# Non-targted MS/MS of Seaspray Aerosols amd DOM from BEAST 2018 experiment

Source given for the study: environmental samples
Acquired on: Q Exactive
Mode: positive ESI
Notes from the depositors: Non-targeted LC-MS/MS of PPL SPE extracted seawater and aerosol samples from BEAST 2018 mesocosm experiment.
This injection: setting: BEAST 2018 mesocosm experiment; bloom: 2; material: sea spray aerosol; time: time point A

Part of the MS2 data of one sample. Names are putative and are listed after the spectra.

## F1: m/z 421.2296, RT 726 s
80.9475;20|81.0697;14 "C6H9+"|85.1008;10|90.9762;29|95.0848;10|97.1007;9|109.1007;16 "C8H13+"|141.0878;19 "C6H14NaO2+"|146.9808;292 "C2H5NaO4P+"|149.0225;13|158.9631;11|203.0429;59 "C6H13NaO4P+"|216.9216;20|221.0539;97 "C6H15NaO5P+"|321.1415;296 "C12H27NaO6P+"|321.1799;11|421.2307;1000 "C18H39NaO7P+ precursor"
## F2: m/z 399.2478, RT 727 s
83.0851;261 "C6H11+"|98.9835;160 "H4O4P+"|101.0954;410 "C6H13O+"|124.9368;43|124.9989;46 "C2H6O4P+"|143.0095;149 "C2H8O5P+"|199.0716;1000 "C6H16O5P+"|218.9778;80|299.1599;442 "C12H28O6P+"|331.1024;315|358.1483;227|382.3727;35|399.2509;63 "C18H40O7P+ precursor"
## F3: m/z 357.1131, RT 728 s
159.0642;242 "C7H11O4+"|185.1529;35|209.0767;31|237.0716;86 "C10H14NaO5+"|275.1113;50 "C12H19O7+ (loss of C2H3NaO2)"|297.0926;1000 "C12H18NaO7+ (loss of C2H4O2)"|297.1631;74|327.1759;371|357.1130;742 "C14H22NaO9+ precursor"
## F4: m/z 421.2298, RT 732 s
80.9477;18|81.0697;17 "C6H9+"|90.9765;19|95.0853;20 "C7H11+"|109.1009;13 "C8H13+"|123.1162;10|141.0882;19 "C6H14NaO2+"|146.9808;305 "C2H5NaO4P+"|158.9630;10|203.0429;56 "C6H13NaO4P+"|216.9221;18|221.0538;114 "C6H15NaO5P+"|226.9493;9|321.1418;294 "C12H27NaO6P+"|341.1320;17|421.2310;1000 "C18H39NaO7P+ precursor"
## F5: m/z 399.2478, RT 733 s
83.0851;242 "C6H11+"|98.9835;138 "H4O4P+"|101.0954;352 "C6H13O+"|124.9368;42|124.9989;61 "C2H6O4P+"|143.0095;163 "C2H8O5P+"|199.0716;1000 "C6H16O5P+"|218.9784;57|299.1598;368 "C12H28O6P+"|331.0410;93|331.1026;236|357.1439;61|358.1483;369|399.2496;56 "C18H40O7P+ precursor"
## F6: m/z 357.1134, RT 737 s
159.0642;265 "C7H11O4+"|237.0718;88 "C10H14NaO5+"|275.1115;48 "C12H19O7+ (loss of C2H3NaO2)"|297.0925;1000 "C12H18NaO7+ (loss of C2H4O2)"|297.1660;48|316.1016;83|327.1757;285|357.1132;664 "C14H22NaO9+ precursor"
## F7: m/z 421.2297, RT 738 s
80.9476;23|81.0696;24 "C6H9+"|83.0852;15 "C6H11+"|90.9761;25|95.0848;26 "C7H11+"|109.1007;23 "C8H13+"|135.1156;12|141.0880;24 "C6H14NaO2+"|146.9807;337 "C2H5NaO4P+"|158.9635;17|173.0956;10|203.0431;77 "C6H13NaO4P+"|216.9214;16|221.0534;126 "C6H15NaO5P+"|225.1254;18|226.9495;11|321.1415;314 "C12H27NaO6P+"|321.1801;11|389.2821;39|421.2310;1000 "C18H39NaO7P+ precursor"
## F8: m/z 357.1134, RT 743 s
159.0642;282 "C7H11O4+"|237.0722;88 "C10H14NaO5+"|275.1116;50 "C12H19O7+ (loss of C2H3NaO2)"|297.0925;1000 "C12H18NaO7+ (loss of C2H4O2)"|297.1656;43|316.1017;75|327.1753;235|357.1130;622 "C14H22NaO9+ precursor"

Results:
F1 (421.2296): C18H39NaO7P+; most likely C18H39O7P as [M+Na]+. No structure assigned. Likely class: Organic phosphoric acids and derivatives.
Ranked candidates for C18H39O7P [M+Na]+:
  Tri(butoxyethyl)phosphate, CCCCOCCOP(=O)(OCCOCCCC)OCCOCCCC (0.17)
  other (0.83)
F2 (399.2478): Formula C18H39O7P, ion [M+H]+. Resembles Tri(butoxyethyl)phosphate (CCCCOCCOP(=O)(OCCOCCCC)OCCOCCCC) but not peak for peak; possibly an isomer.
F3 (357.1131): C14H22NaO9+; most likely C14H22O9 as [M+Na]+. No structure assigned.
Ranked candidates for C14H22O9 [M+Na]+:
  [2-acetyloxy-3-(2,3-diacetyloxypropoxy)propyl] acetate, CC(=O)OCC(COCC(COC(C)=O)OC(C)=O)OC(C)=O (0.37)
  CC(=O)OCC(COC(C)=O)OC(COC(C)=O)COC(C)=O (0.12)
  CC(=O)OCC(COC(C)=O)OCC(COC(C)=O)OC(C)=O (0.09)
  CC(=O)OC(OC(C)=O)C(C)OC(C)C(OC(C)=O)OC(C)=O (0.03)
  other (0.39)
F4 (421.2298): C18H39NaO7P+; most likely C18H39O7P as [M+Na]+. No structure assigned. Likely class: Organic phosphoric acids and derivatives.
Ranked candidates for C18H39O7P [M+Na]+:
  Tri(butoxyethyl)phosphate, CCCCOCCOP(=O)(OCCOCCCC)OCCOCCCC (0.17)
  other (0.83)
F5 (399.2478): Best structure, with high confidence: Tri(butoxyethyl)phosphate, CCCCOCCOP(=O)(OCCOCCCC)OCCOCCCC (C18H39O7P, [M+H]+). Likely class: Organic phosphoric acids and derivatives. Confidence 0.91.
Ranked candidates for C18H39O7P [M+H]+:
  Tri(butoxyethyl)phosphate, CCCCOCCOP(=O)(OCCOCCCC)OCCOCCCC (0.91)
  other (0.09)
F6 (357.1134): C14H22NaO9+; most likely C14H22O9 as [M+Na]+. No structure assigned. Confidence 1.00.
Ranked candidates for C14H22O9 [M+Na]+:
  [2-acetyloxy-3-(2,3-diacetyloxypropoxy)propyl] acetate, CC(=O)OCC(COCC(COC(C)=O)OC(C)=O)OC(C)=O (0.37)
  CC(=O)OCC(COC(C)=O)OC(COC(C)=O)COC(C)=O (0.12)
  CC(=O)OCC(COC(C)=O)OCC(COC(C)=O)OC(C)=O (0.09)
  CC(=O)OC(OC(C)=O)C(C)OC(C)C(OC(C)=O)OC(C)=O (0.03)
  other (0.39)
F7 (421.2297): C18H39NaO7P+; most likely C18H39O7P as [M+Na]+. No structure assigned. Likely class: Organic phosphoric acids and derivatives.
Ranked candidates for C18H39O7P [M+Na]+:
  Tri(butoxyethyl)phosphate, CCCCOCCOP(=O)(OCCOCCCC)OCCOCCCC (0.17)
  other (0.83)
F8 (357.1134): C14H22NaO9+; most likely C14H22O9 as [M+Na]+. No structure assigned.
Ranked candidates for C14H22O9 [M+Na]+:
  [2-acetyloxy-3-(2,3-diacetyloxypropoxy)propyl] acetate, CC(=O)OCC(COCC(COC(C)=O)OC(C)=O)OC(C)=O (0.37)
  CC(=O)OCC(COC(C)=O)OC(COC(C)=O)COC(C)=O (0.12)
  CC(=O)OCC(COC(C)=O)OCC(COC(C)=O)OC(C)=O (0.09)
  CC(=O)OC(OC(C)=O)C(C)OC(C)C(OC(C)=O)OC(C)=O (0.03)
  other (0.39)
